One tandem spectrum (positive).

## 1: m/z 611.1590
[[575.1401,15](C27H27O14+ loss of 2 H2O)  [557.1254,20]  [539.1178,12](C27H23O12+ loss of H8O4)  [527.1187,24](C26H23O12+ loss of CH8O4)  [515.1161,17]  [497.1086,30](C25H21O11+)  [473.1081,74](C23H21O11+)  [455.0972,40]  [443.0963,35]  [437.0869,24]  [425.0848,31]  [419.0756,19]  [407.0754,23]  [395.0766,48]  [371.0762,26](C19H15O8+)  [365.0651,14]  [353.0652,30](C19H13O7+)  [341.0655,38](C18H13O7+)  [323.0527,14]  [311.0552,14](C17H11O6+)  [303.0497,100](C15H11O7+)  [287.0548,25](C15H11O6+)]
Result: The ion is C27H31O16+. Eluted at 194 s.

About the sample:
Sample origin: Amorpha fruticosa
Acquired on: Orbitrap Fusion
This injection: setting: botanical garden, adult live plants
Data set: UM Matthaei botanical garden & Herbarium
